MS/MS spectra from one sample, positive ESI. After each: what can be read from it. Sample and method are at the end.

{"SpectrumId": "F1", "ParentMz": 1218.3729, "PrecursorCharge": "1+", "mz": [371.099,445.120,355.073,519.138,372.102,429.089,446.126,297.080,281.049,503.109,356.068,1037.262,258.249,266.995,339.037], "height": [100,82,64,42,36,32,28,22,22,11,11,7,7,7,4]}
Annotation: Unknown. It comes off at 434 s.

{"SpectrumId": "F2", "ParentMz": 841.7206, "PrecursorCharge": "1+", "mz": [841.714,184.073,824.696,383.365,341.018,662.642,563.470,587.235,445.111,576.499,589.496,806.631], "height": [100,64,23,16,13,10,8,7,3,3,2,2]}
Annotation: sphingomyelin; SM 44:2;O2; C49H97N2O6P; [M+H]+. It comes off at 435 s.
Peak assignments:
  841.714 C49H98N2O6P+ (precursor)
  662.642 C43H84NO3+
  383.365 C28H47+
  184.073 C5H15NO4P+

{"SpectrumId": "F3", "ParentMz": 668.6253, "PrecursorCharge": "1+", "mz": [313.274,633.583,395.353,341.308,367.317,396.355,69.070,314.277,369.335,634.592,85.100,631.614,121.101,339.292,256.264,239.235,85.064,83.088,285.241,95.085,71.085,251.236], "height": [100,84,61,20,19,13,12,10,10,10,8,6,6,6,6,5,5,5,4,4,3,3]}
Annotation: Ion formula C41H82NO5+; adduct and structure open. Likely class: Glycerolipids. (p = 1.00). It comes off at 439 s.
Peak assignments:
  633.583 C41H77O4+ (loss of H2O + NH3)
  395.353 C25H47O3+
  369.335 C23H45O3+
  341.308 C24H39N+•
  313.274 C19H37O3+
  285.241 C17H33O3+
  256.264 C16H34NO+
  121.101 C9H13+
  85.100 C6H13+
  85.064 C5H9O+
  69.070 C5H9+

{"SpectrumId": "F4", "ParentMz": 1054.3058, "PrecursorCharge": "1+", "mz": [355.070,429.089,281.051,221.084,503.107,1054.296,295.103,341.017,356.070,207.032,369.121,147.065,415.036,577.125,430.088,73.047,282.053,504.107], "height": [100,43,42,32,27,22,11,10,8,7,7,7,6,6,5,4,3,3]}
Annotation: Unassigned. It comes off at 440 s.

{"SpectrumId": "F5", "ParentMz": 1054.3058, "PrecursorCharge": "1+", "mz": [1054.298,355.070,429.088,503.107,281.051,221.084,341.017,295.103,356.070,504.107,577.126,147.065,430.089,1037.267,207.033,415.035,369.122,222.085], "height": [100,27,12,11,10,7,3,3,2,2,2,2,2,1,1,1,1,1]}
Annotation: No annotation. It comes off at 441 s.

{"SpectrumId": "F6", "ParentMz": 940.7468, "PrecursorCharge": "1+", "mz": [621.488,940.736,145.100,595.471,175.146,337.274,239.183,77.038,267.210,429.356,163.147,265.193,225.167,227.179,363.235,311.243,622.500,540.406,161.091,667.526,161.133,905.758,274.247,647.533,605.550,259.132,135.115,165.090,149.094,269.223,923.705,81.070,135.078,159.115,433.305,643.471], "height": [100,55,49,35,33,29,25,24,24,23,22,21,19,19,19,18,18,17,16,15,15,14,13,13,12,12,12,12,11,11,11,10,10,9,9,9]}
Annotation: triacylglycerol; TG 58:12; C61H94O6; [M+NH4]+. It comes off at 448 s.
Peak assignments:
  940.736 C61H98NO6+ (precursor)
  667.526 C43H71O5+
  643.471 C43H63O4+
  622.500 C44H64NO+
  621.488 C41H65O4+
  605.550 C39H73O4+
  595.471 C39H63O4+
  540.406 C34H54NO4+
  429.356 C25H49O5+
  337.274 C21H37O3+
  267.210 C20H27+
  265.193 C20H25+
  259.132 C16H19O3+
  227.179 C17H23+
  163.147 C12H19+
  161.133 C12H17+
  145.100 C11H13+
  81.070 C6H9+
  77.038 C6H5+

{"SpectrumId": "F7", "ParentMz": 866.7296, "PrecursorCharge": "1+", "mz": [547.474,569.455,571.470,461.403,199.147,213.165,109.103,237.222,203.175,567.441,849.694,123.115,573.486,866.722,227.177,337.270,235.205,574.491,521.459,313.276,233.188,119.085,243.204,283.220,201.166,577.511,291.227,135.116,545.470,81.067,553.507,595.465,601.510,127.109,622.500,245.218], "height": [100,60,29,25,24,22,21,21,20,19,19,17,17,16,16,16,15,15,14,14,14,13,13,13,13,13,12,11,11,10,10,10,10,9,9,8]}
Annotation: Ion formula C55H96NO6+; adduct and structure open. Likely class: Glycerolipids. (p = 0.99). It comes off at 454 s.
Peak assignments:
  866.722 C55H96NO6+ (precursor)
  849.694 C55H93O6+ (loss of NH3)
  622.500 C37H68NO6+
  573.486 C37H65O4+
  571.470 C37H63O4+
  569.455 C37H61O4+
  567.441 C37H59O4+
  545.470 C39H61O+
  461.403 C33H51N+•
  313.276 C22H35N+•
  237.222 C16H29O+
  235.205 C16H27O+
  199.147 C15H19+
  135.116 C10H15+
  119.085 C9H11+

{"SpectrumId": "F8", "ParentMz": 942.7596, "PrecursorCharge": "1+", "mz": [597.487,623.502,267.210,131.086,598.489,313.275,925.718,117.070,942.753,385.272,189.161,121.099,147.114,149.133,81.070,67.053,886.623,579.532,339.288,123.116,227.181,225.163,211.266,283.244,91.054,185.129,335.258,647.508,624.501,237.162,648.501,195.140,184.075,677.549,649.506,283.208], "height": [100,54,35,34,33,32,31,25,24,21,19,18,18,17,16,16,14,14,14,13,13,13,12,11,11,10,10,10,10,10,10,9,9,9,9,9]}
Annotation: Ion C61H100NO6+, likely [M+NH4]+ of C61H96O6; structure open. Likely class: Glycerolipids. (p = 0.95). It comes off at 455 s.
Peak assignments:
  942.753 C61H100NO6+ (precursor)
  677.549 C45H73O4+
  648.501 C42H66NO4+
  647.508 C39H69NO6+•
  624.501 C40H66NO4+
  623.502 C41H67O4+
  597.487 C39H65O4+
  579.532 C37H71O4+
  385.272 C25H37O3+
  339.288 C21H39O3+
  335.258 C21H35O3+
  313.275 C19H37O3+
  267.210 C20H27+
  225.163 C17H21+
  184.075 C12H10NO+
  149.133 C11H17+
  131.086 C10H11+
  123.116 C9H15+
  117.070 C9H9+
  91.054 C7H7+
  81.070 C6H9+

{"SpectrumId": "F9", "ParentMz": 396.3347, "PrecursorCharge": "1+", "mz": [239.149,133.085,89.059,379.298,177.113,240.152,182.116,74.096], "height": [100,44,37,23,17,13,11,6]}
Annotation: Ion C20H46NO6+, likely [M+NH4]+ of C20H42O6; structure open. Likely class: Organooxygen compounds. (p = 0.97). It comes off at 457 s.
Candidates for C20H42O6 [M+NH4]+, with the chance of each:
  55% 2-[2-[2-[2-(2-decoxyethoxy)ethoxy]ethoxy]ethoxy]ethanol, CCCCCCCCCCOCCOCCOCCOCCOCCO
  6% CCCCC(C)CCCCOCCOCCOCCOCCOCCO
  4% CCCCCC(CCC)COCCOCCOCCOCCOCCO
  35% other
Peak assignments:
  239.149 C10H23O6+
  177.113 C8H17O4+
  133.085 C6H13O3+
  89.059 C4H9O2+

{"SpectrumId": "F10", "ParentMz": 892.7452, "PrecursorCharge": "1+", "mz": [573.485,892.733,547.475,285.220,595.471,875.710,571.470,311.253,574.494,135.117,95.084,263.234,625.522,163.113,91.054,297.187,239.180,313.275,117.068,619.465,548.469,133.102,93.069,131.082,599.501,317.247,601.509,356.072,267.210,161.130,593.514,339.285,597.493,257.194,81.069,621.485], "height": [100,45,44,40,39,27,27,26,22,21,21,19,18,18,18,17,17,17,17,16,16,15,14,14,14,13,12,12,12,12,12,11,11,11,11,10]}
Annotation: Ion formula C57H98NO6+; adduct and structure open. Likely class: Glycerolipids. (p = 1.00). It comes off at 457 s.
Peak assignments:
  892.733 C57H98NO6+ (precursor)
  875.710 C57H95O6+ (loss of NH3)
  625.522 C41H69O4+
  621.485 C41H65O4+
  601.509 C38H67NO4+•
  599.501 C39H67O4+
  595.471 C39H63O4+
  593.514 C37H69O5+
  574.494 C37H66O4+•
  573.485 C37H65O4+
  571.470 C37H63O4+
  548.469 C34H62NO4+
  547.475 C38H61NO+•
  317.247 C21H33O2+
  313.275 C19H37O3+
  285.220 C20H29O+
  267.210 C20H27+
  239.180 C18H23+
  135.117 C10H15+
  93.069 C7H9+
  91.054 C7H7+
  81.069 C6H9+

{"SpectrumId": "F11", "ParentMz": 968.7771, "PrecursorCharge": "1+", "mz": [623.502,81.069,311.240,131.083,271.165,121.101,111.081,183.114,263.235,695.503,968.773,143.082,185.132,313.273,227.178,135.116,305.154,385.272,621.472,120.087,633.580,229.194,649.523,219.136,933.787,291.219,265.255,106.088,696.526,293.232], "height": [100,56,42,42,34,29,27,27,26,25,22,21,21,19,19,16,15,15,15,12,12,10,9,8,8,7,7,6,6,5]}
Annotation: Lipid: TG 60:12 (C63H98O6, [M+NH4]+). It comes off at 461 s.
Peak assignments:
  968.773 C63H102NO6+ (precursor)
  695.503 C47H67O4+
  633.580 C41H77O4+
  623.502 C41H67O4+
  621.472 C40H63NO4+•
  385.272 C25H37O3+
  313.273 C19H37O3+
  305.154 C21H21O2+
  293.232 C15H33O5+
  229.194 C17H25+
  185.132 C14H17+
  135.116 C10H15+
  121.101 C9H13+
  111.081 C7H11O+
  81.069 C6H9+

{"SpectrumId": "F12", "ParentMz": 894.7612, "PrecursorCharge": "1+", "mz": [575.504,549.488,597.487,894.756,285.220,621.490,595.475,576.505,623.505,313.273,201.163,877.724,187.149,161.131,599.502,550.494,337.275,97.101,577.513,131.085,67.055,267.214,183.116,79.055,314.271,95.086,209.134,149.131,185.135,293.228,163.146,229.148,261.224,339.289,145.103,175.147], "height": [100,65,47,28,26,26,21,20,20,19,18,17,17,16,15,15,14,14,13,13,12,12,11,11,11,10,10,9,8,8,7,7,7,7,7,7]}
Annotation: Lipid: TG 54:7 (C57H96O6, [M+NH4]+). It comes off at 462 s.
Peak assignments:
  894.756 C57H100NO6+ (precursor)
  877.724 C57H97O6+ (loss of NH3)
  623.505 C41H67O4+
  621.490 C41H65O4+
  599.502 C39H67O4+
  597.487 C39H65O4+
  575.504 C37H67O4+
  549.488 C35H65O4+
  339.289 C21H39O3+
  337.275 C21H37O3+
  313.273 C19H37O3+
  285.220 C20H29O+
  201.163 C15H21+
  183.116 C14H15+
  175.147 C13H19+
  161.131 C12H17+
  131.085 C10H11+
  97.101 C7H13+
  95.086 C7H11+
  79.055 C6H7+
  67.055 C5H7+

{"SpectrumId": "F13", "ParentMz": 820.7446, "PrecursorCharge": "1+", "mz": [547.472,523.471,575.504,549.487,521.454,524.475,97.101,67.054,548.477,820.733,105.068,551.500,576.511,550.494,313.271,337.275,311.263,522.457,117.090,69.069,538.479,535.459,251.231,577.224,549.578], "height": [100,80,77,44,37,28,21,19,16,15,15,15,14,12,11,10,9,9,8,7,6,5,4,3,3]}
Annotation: [M+NH4]+ of TG 48:2, C51H94O6 (rule-based lipid annotation). It comes off at 468 s.
Peak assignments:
  820.733 C51H98NO6+ (precursor)
  576.511 C37H68O4+•
  575.504 C37H67O4+
  549.487 C35H65O4+
  547.472 C35H63O4+
  523.471 C33H63O4+
  521.454 C33H61O4+
  337.275 C21H37O3+
  97.101 C7H13+
  69.069 C5H9+
  67.054 C5H7+

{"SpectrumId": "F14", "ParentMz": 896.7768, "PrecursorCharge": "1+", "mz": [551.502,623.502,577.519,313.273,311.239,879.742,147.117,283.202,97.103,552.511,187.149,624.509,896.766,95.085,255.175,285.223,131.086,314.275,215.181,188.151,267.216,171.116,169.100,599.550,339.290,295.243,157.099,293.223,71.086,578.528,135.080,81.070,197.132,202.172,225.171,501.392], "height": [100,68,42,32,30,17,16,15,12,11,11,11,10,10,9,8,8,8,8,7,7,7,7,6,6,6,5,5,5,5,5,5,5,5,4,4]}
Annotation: Lipid: TG 54:6 (C57H98O6, [M+NH4]+). It comes off at 471 s.
Peak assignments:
  896.766 C57H102NO6+ (precursor)
  879.742 C57H99O6+ (loss of NH3)
  624.509 C41H68O4+•
  623.502 C41H67O4+
  578.528 C40H68NO+
  577.519 C37H69O4+
  551.502 C35H67O4+
  501.392 C32H53O4+
  339.290 C21H39O3+
  313.273 C19H37O3+
  295.243 C22H31+
  255.175 C18H23O+
  197.132 C15H17+
  187.149 C14H19+
  171.116 C13H15+
  169.100 C13H13+
  147.117 C11H15+
  135.080 C9H11O+
  131.086 C10H11+
  95.085 C7H11+
  81.070 C6H9+
  71.086 C5H11+

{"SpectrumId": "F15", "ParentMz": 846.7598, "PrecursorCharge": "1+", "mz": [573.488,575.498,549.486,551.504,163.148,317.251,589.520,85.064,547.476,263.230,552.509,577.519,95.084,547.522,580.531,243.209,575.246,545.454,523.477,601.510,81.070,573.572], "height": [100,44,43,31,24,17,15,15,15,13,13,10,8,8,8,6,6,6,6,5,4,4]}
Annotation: [M+NH4]+ of TG 50:3, C53H96O6 (rule-based lipid annotation). It comes off at 472 s.
Peak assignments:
  589.520 C38H69O4+
  580.531 C36H70NO4+
  577.519 C37H69O4+
  573.488 C37H65O4+
  551.504 C35H67O4+
  549.486 C35H65O4+
  545.454 C35H61O4+
  163.148 C12H19+
  85.064 C5H9O+
  81.070 C6H9+

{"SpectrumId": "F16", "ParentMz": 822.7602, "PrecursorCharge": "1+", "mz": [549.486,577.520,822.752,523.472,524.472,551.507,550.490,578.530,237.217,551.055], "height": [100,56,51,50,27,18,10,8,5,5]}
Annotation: Lipid: TG 48:1 (C51H96O6, [M+NH4]+). It comes off at 476 s.
Peak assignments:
  822.752 C51H100NO6+ (precursor)
  577.520 C37H69O4+
  549.486 C35H65O4+
  523.472 C33H63O4+

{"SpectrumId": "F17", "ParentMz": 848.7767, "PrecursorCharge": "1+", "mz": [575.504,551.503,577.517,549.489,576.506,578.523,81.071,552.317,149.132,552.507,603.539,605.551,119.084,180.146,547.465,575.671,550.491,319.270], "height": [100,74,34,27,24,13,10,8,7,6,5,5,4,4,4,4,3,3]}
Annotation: triacylglycerol; TG 50:2; C53H98O6; [M+NH4]+. It comes off at 477 s.
Peak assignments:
  605.551 C39H73O4+
  577.517 C37H69O4+
  575.504 C37H67O4+
  551.503 C35H67O4+
  549.489 C35H65O4+
  149.132 C11H17+
  119.084 C9H11+
  81.071 C6H9+

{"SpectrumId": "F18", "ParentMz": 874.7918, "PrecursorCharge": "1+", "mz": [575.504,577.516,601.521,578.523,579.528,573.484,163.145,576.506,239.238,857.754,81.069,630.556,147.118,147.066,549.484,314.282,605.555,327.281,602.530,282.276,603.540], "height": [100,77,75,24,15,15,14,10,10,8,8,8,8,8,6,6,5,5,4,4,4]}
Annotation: [M+NH4]+ of TG 52:3, C55H100O6 (rule-based lipid annotation). It comes off at 479 s.
Peak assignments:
  857.754 C55H101O6+ (loss of NH3)
  601.521 C39H69O4+
  577.516 C37H69O4+
  575.504 C37H67O4+
  573.484 C37H65O4+
  314.282 C22H36N+
  239.238 C16H31O+
  147.066 C6H11O4+
  81.069 C6H9+

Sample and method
Instrument: 6560 Q-TOF LC/MS
Study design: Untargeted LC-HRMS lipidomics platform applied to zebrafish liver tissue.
Sample metadata: run type: pooled QC
Dataset: Lipidomics of zebrafish liver tissues
Tags: lipidomics
MassIVE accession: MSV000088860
